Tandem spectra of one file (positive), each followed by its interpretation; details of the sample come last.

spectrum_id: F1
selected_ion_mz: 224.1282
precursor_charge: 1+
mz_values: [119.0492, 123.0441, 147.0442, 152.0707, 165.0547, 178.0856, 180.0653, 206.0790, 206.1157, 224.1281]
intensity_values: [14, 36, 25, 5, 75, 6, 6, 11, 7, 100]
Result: Fragment formulas: 180.0653 C9H10NO3+, 178.0856 C10H12NO2+, 165.0547 C9H9O3+, 147.0442 C9H7O2+, 123.0441 C7H7O2+, 119.0492 C8H7O+. Ion formula C12H18NO3+; adduct and structure open. (p = 1.00). Eluted at 67 s.

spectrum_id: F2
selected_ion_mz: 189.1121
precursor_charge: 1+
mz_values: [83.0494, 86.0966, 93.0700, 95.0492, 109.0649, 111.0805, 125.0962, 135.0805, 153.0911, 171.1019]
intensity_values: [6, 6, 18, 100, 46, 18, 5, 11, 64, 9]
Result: Ion formula C9H17O4+; adduct and structure open. (p = 1.00). Eluted at 67 s.

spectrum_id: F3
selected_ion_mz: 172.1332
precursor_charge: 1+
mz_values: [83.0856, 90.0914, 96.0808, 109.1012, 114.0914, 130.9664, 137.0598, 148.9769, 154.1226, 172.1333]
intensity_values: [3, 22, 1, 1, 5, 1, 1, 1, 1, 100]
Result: Fragments: 154.1226 C9H16NO+, 114.0914 C6H12NO+, 109.1012 C8H13+, 96.0808 C6H10N+, 90.0914 C4H12NO+, 83.0856 C6H11+. Ion formula C9H18NO2+; adduct and structure open. (p = 1.00). Eluted at 69 s.

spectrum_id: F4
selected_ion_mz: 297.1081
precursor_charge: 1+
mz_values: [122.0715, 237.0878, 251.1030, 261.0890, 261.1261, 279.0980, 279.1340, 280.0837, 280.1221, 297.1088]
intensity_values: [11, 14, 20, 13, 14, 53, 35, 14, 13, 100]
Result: Fragments: 279.0980 C13H15N2O5+, 251.1030 C12H15N2O4+, 237.0878 C11H13N2O4+. Ion formula C13H17N2O6+; adduct and structure open. (p = 1.00). Eluted at 70 s.

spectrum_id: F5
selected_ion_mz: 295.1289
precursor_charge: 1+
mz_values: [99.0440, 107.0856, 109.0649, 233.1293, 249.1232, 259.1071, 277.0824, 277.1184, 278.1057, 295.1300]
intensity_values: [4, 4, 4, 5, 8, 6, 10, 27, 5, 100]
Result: Peaks explained: 277.1184 C14H17N2O4+, 259.1071 C14H15N2O3+, 249.1232 C13H17N2O3+. Ion formula C14H19N2O5+; adduct and structure open. (p = 1.00). Eluted at 71 s.

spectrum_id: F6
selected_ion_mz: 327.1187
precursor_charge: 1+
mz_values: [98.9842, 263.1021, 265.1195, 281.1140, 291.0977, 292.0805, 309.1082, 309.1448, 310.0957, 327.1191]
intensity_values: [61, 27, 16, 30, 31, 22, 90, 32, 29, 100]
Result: Peaks explained: 309.1082 C14H17N2O6+, 291.0977 C14H15N2O5+. Ion formula C14H19N2O7+; adduct and structure open. (p = 0.92). Eluted at 72 s.

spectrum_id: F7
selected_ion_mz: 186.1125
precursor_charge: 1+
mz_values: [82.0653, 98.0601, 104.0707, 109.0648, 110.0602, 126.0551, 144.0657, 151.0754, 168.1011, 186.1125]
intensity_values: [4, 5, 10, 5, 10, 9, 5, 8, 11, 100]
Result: Fragments: 168.1011 C9H14NO2+, 110.0602 C6H8NO+, 104.0707 C4H10NO2+. Ion formula C9H16NO3+; adduct and structure open. (p = 1.00). Eluted at 76 s.

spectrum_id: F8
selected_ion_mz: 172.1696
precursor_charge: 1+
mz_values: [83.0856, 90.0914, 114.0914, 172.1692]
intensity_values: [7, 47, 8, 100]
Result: Likely formula C10H21NO ([M+H]+, ion C10H22NO+). (p = 0.97). Eluted at 80 s.

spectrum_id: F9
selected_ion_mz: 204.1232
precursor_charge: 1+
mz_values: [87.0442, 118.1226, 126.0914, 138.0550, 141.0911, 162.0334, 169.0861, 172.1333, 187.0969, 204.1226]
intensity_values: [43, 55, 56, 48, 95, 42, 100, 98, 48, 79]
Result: Fragments: 169.0861 C9H13O3+, 141.0911 C8H13O2+, 126.0914 C7H12NO+, 118.1226 C6H16NO+. Ion formula C9H18NO4+; adduct and structure open. (p = 1.00). Eluted at 80 s.

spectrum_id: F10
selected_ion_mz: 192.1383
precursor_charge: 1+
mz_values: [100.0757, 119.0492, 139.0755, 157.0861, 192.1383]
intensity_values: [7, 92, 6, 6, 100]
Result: Assigned ions: 119.0492 C8H7O+, 100.0757 C5H10NO+. Ion formula C12H18NO+; adduct and structure open. Class: Benzene and substituted derivatives. (p = 1.00). Eluted at 82 s.

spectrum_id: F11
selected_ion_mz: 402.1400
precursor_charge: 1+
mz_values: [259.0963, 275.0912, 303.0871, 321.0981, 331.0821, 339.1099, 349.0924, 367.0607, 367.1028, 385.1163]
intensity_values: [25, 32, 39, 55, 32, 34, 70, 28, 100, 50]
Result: Fragment formulas: 367.1028 C17H19O9+, 349.0924 C17H17O8+, 303.0871 C16H15O6+. Likely formula C17H20O10 ([M+NH4]+, ion C17H24NO10+). (p = 0.97). Eluted at 85 s.

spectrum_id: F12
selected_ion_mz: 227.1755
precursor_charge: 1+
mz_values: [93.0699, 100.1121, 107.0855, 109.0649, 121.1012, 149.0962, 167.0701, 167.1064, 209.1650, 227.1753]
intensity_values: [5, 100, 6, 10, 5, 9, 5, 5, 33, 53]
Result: Assigned ions: 209.1650 C12H21N2O+, 109.0649 C7H9O+, 100.1121 C6H14N+. Ion formula probably C12H23N2O2+. (p = 0.86). Eluted at 85 s.

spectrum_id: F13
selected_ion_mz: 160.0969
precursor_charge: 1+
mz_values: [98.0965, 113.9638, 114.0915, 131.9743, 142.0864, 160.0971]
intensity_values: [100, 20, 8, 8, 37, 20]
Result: Fragment formulas: 142.0864 C7H12NO2+, 114.0915 C6H12NO+, 98.0965 C6H12N+. Likely formula C7H13NO3 ([M+H]+, ion C7H14NO3+). (p = 0.92). Eluted at 86 s.
Candidates for C7H13NO3 [M+H]+, with the chance of each: 7-amino-3-oxoheptanoic acid, NCCCCC(=O)CC(=O)O 10%; not listed 90%

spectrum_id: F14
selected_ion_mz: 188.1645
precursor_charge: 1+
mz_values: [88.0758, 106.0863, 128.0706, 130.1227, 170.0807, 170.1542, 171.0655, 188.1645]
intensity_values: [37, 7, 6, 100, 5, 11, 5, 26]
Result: Peaks explained: 170.1542 C10H20NO+, 130.1227 C7H16NO+, 88.0758 C4H10NO+. Likely formula C10H21NO2 ([M+H]+, ion C10H22NO2+). (p = 0.97). Eluted at 89 s.

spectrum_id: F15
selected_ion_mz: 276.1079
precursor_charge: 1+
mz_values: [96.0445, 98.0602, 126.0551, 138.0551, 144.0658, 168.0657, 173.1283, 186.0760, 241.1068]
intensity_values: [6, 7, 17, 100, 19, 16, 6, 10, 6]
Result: Fragments: 168.0657 C8H10NO3+, 144.0658 C6H10NO3+, 138.0551 C7H8NO2+, 126.0551 C6H8NO2+. Ion formula C11H18NO7+; adduct and structure open. (p = 1.00). Eluted at 90 s.

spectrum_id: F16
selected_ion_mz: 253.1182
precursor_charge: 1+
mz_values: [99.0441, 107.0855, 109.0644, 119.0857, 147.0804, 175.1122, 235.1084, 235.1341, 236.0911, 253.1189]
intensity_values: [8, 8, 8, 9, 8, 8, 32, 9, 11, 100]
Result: Fragments: 236.0911 C12H14NO4+, 235.1084 C12H15N2O3+, 119.0857 C9H11+, 109.0644 C7H9O+, 107.0855 C8H11+, 99.0441 C5H7O2+. Ion formula C12H17N2O4+; adduct and structure open. (p = 0.95). Eluted at 93 s.

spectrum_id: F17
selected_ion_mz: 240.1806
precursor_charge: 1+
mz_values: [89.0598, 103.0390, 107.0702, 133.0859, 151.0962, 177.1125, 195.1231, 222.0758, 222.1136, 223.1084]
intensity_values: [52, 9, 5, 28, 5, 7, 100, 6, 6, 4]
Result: Assigned ions: 195.1231 C8H19O5+, 177.1125 C8H17O4+, 151.0962 C6H15O4+, 107.0702 C4H11O3+, 103.0390 C4H7O3+, 89.0598 C4H9O2+. Likely formula C10H22O5 ([M+NH4]+, ion C10H26NO5+). (p = 0.92). Eluted at 97 s.
Candidates for C10H22O5 [M+NH4]+, with the chance of each: 3,6,9,12-Tetraoxatetradecan-1-ol, CCOCCOCCOCCOCCO 43%; not listed 57%

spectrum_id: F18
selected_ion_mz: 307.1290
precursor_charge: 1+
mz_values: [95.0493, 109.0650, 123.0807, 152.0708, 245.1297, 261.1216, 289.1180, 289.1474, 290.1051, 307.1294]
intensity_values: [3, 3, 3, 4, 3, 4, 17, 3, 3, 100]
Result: Ion formula C15H19N2O5+; adduct and structure open. This ion alone may not settle the call. (p = 0.95). Eluted at 98 s.

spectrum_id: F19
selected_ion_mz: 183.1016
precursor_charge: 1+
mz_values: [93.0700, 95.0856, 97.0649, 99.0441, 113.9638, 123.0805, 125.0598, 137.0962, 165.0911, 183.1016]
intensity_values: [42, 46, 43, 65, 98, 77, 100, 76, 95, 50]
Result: Main product ions: 165.0911 C10H13O2+, 137.0962 C9H13O+, 125.0598 C7H9O2+. Ion formula C10H15O3+; adduct and structure open. May be an in-source fragment. (p = 1.00). Eluted at 105 s.

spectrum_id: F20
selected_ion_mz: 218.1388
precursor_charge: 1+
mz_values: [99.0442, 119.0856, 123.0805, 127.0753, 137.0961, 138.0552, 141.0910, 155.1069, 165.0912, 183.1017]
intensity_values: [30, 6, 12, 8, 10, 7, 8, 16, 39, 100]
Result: Main product ions: 183.1017 C10H15O3+, 165.0912 C10H13O2+, 155.1069 C9H15O2+, 141.0910 C8H13O2+, 137.0961 C9H13O+, 99.0442 C5H7O2+. Ion formula C10H20NO4+; adduct and structure open. (p = 1.00). Eluted at 105 s.

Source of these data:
Source given for the study: environmental samples
Acquired on: Q Exactive
Study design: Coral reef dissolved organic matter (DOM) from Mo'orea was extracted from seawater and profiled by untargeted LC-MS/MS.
Setting: coral reef, Mo'orea
Material: seawater DOM (PPL extract)
Method: Q Exactive LC-MS/MS, PPL extract
Title: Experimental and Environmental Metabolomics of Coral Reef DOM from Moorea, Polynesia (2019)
